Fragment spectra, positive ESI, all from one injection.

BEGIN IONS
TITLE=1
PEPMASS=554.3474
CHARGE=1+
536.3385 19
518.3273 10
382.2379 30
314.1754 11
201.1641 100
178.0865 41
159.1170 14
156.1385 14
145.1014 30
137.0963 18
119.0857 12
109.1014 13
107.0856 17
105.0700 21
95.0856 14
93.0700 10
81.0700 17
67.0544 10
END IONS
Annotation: Precursor ion composition C33H48NO6+; no structure assigned. Eluted at 8.5 min.
Peak formulas, by exact mass: 67.0544 C5H7+; 81.0700 C6H9+; 93.0700 C7H9+; 95.0856 C7H11+; 105.0700 C8H9+; 107.0856 C8H11+; 109.1014 C8H13+; 119.0857 C9H11+; 137.0963 C9H13O+; 145.1014 C11H13+; 156.1385 C9H18NO+; 159.1170 C12H15+; 178.0865 C10H12NO2+; 201.1641 C15H21+; 314.1754 C19H24NO3+; 382.2379 C24H32NO3+; 518.3273 C33H44NO4+ (loss of 2 H2O); 536.3385 C33H46NO5+ (loss of H2O)

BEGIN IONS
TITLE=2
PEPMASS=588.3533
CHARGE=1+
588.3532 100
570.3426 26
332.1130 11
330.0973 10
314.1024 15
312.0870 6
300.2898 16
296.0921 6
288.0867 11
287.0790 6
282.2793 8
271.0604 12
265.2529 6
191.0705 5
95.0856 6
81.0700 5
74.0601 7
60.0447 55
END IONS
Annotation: Ion formula probably C33H50NO8+. Eluted at 8.3 min.
Peak formulas, by exact mass: 60.0447 C2H6NO+; 74.0601 C3H8NO+; 81.0700 C6H9+; 95.0856 C7H11+; 191.0705 C11H11O3+; 265.2529 C18H33O+; 271.0604 C15H11O5+; 282.2793 C18H36NO+; 287.0790 C15H13NO5+•; 288.0867 C15H14NO5+; 296.0921 C17H14NO4+; 300.2898 C18H38NO2+; 312.0870 C17H14NO5+; 314.1024 C17H16NO5+; 330.0973 C17H16NO6+; 332.1130 C17H18NO6+; 570.3426 C33H48NO7+ (loss of H2O); 588.3532 C33H50NO8+ (precursor)

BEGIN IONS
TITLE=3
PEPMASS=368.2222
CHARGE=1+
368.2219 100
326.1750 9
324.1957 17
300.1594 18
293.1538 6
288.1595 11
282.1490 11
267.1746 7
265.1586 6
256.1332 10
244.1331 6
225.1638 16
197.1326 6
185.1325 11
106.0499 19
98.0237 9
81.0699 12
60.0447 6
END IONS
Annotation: The ion is C23H30NO3+. Eluted at 6.9 min.
Peak formulas, by exact mass: 60.0447 C2H6NO+; 81.0699 C6H9+; 98.0237 C4H4NO2+; 106.0499 C3H8NO3+; 185.1325 C14H17+; 197.1326 C15H17+; 225.1638 C17H21+; 244.1331 C15H18NO2+; 256.1332 C16H18NO2+; 265.1586 C19H21O+; 267.1746 C19H23O+; 282.1490 C18H20NO2+ (loss of C5H10O); 288.1595 C17H22NO3+ (loss of C6H8); 293.1538 C20H21O2+ (loss of C3H9NO); 300.1594 C18H22NO3+ (loss of C5H8); 324.1957 C21H26NO2+ (loss of C2H4O); 326.1750 C20H24NO3+ (loss of C3H6); 368.2219 C23H30NO3+ (precursor)

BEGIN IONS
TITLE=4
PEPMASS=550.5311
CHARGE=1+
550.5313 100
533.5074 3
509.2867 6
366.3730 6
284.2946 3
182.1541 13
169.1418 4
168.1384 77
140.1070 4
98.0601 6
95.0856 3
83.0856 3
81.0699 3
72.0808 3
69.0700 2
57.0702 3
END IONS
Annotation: C34H68N3O2+; most likely C34H67N3O2 as [M+H]+. No structure assigned. Eluted at 8.7 min.
Peak formulas, by exact mass: 72.0808 C4H10N+; 83.0856 C6H11+; 98.0601 C5H8NO+; 140.1070 C8H14NO+; 168.1384 C10H18NO+; 182.1541 C11H20NO+; 366.3730 C24H48NO+; 550.5313 C34H68N3O2+ (precursor)

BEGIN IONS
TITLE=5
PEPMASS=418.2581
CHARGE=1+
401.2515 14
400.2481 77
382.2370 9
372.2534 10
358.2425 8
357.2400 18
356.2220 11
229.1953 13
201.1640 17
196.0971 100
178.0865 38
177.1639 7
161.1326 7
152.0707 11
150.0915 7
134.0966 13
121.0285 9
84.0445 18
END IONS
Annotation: Ion formula probably C24H36NO5+. Eluted at 7.3 min.
Peak formulas, by exact mass: 84.0445 C4H6NO+; 121.0285 C7H5O2+; 134.0966 C9H12N+; 150.0915 C9H12NO+; 152.0707 C8H10NO2+; 161.1326 C12H17+; 177.1639 C13H21+; 178.0865 C10H12NO2+; 196.0971 C10H14NO3+; 201.1640 C15H21+; 229.1953 C17H25+; 356.2220 C22H30NO3+ (loss of C2H6O2); 372.2534 C23H34NO3+ (loss of CH2O2); 382.2370 C24H32NO3+ (loss of 2 H2O); 400.2481 C24H34NO4+ (loss of H2O)

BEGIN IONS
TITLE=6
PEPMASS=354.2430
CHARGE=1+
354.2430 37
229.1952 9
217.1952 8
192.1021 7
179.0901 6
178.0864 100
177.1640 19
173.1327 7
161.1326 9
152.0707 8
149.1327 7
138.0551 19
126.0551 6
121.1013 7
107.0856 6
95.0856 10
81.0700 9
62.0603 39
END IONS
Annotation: The ion is C23H32NO2+. Eluted at 8.4 min.
Peak formulas, by exact mass: 62.0603 C2H8NO+; 81.0700 C6H9+; 95.0856 C7H11+; 107.0856 C8H11+; 126.0551 C6H8NO2+; 138.0551 C7H8NO2+; 149.1327 C11H17+; 152.0707 C8H10NO2+; 161.1326 C12H17+; 173.1327 C13H17+; 177.1640 C13H21+; 178.0864 C10H12NO2+; 192.1021 C11H14NO2+; 217.1952 C16H25+; 229.1952 C17H25+; 354.2430 C23H32NO2+ (precursor)

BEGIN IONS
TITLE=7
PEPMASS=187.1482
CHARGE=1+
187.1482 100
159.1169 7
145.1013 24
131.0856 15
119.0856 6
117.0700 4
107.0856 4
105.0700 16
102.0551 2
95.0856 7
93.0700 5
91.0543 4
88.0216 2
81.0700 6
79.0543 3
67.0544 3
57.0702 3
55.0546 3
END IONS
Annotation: The ion is C14H19+. Eluted at 6.9 min.
Peak formulas, by exact mass: 55.0546 C4H7+; 57.0702 C4H9+; 67.0544 C5H7+; 79.0543 C6H7+; 81.0700 C6H9+; 91.0543 C7H7+ (loss of C7H12); 93.0700 C7H9+ (loss of C7H10); 95.0856 C7H11+ (loss of C7H8); 105.0700 C8H9+ (loss of C6H10); 107.0856 C8H11+ (loss of C6H8); 117.0700 C9H9+ (loss of C5H10); 119.0856 C9H11+ (loss of C5H8); 131.0856 C10H11+ (loss of C4H8); 145.1013 C11H13+ (loss of C3H6); 159.1169 C12H15+ (loss of C2H4); 187.1482 C14H19+ (precursor)

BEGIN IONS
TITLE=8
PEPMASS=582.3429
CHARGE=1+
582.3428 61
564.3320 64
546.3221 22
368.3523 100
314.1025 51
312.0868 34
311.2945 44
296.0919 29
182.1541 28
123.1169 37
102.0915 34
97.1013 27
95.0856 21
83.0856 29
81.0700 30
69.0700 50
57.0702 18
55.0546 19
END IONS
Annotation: Precursor ion composition C34H48NO7+; no structure assigned. Eluted at 8.6 min.
Peak formulas, by exact mass: 55.0546 C4H7+; 57.0702 C4H9+; 69.0700 C5H9+; 81.0700 C6H9+; 83.0856 C6H11+; 95.0856 C7H11+; 97.1013 C7H13+; 102.0915 C5H12NO+; 123.1169 C9H15+; 182.1541 C11H20NO+; 296.0919 C17H14NO4+; 311.2945 C20H39O2+; 312.0868 C17H14NO5+; 314.1025 C17H16NO5+; 546.3221 C34H44NO5+ (loss of 2 H2O); 564.3320 C34H46NO6+ (loss of H2O); 582.3428 C34H48NO7+ (precursor)

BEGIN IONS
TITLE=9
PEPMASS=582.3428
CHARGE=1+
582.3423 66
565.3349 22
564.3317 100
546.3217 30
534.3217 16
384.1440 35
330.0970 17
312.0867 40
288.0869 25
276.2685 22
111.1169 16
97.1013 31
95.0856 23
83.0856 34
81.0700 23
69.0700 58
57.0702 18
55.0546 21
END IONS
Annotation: Ion formula probably C34H48NO7+. Eluted at 8.3 min.
Peak formulas, by exact mass: 55.0546 C4H7+; 57.0702 C4H9+; 69.0700 C5H9+; 81.0700 C6H9+; 83.0856 C6H11+; 95.0856 C7H11+; 97.1013 C7H13+; 111.1169 C8H15+; 276.2685 C19H34N+; 288.0869 C15H14NO5+; 312.0867 C17H14NO5+; 330.0970 C17H16NO6+; 384.1440 C21H22NO6+; 534.3217 C33H44NO5+ (loss of CH4O2); 546.3217 C34H44NO5+ (loss of 2 H2O); 564.3317 C34H46NO6+ (loss of H2O); 582.3423 C34H48NO7+ (precursor)

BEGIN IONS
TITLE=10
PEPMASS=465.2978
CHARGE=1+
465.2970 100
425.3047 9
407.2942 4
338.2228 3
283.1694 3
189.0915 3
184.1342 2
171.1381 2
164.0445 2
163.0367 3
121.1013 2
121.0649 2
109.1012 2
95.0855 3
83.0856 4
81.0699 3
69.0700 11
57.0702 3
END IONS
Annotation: C28H42NaO4+; most likely C28H42O4 as [M+Na]+. No structure assigned. Eluted at 8.3 min.
Peak formulas, by exact mass: 57.0702 C4H9+; 69.0700 C5H9+; 81.0699 C6H9+; 83.0856 C6H11+; 95.0855 C7H11+; 109.1012 C8H13+; 121.0649 C8H9O+; 163.0367 C7H8NaO3+; 171.1381 C10H19O2+; 189.0915 C12H13O2+; 283.1694 C19H23O2+; 338.2228 C21H31NaO2+•; 407.2942 C28H39O2+ (loss of H3NaO2); 425.3047 C28H41O3+ (loss of HNaO); 465.2970 C28H42NaO4+ (precursor)

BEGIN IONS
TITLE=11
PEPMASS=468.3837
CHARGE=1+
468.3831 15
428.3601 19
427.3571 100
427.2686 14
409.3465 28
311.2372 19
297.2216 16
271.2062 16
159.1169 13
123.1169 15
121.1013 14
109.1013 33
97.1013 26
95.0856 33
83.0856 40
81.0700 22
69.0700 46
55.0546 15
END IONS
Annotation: The ion is C31H50NO2+. This ion alone may not settle the call. Eluted at 9.3 min.
Peak formulas, by exact mass: 55.0546 C4H7+; 69.0700 C5H9+; 81.0700 C6H9+; 83.0856 C6H11+; 95.0856 C7H11+; 97.1013 C7H13+; 109.1013 C8H13+; 123.1169 C9H15+; 159.1169 C12H15+; 271.2062 C19H27O+; 297.2216 C21H29O+; 311.2372 C22H31O+; 409.3465 C29H45O+ (loss of C2H5NO); 427.3571 C29H47O2+ (loss of C2H3N); 468.3831 C31H50NO2+ (precursor)

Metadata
Organism or sample type: Alternaria
Mass spectrometer: Q Exactive
Method: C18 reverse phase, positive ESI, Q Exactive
Time: 3 weeks
Extract: ethyl acetate
Material: fungal culture extract
Data set: Chemical and Genetic Fungal Diversity
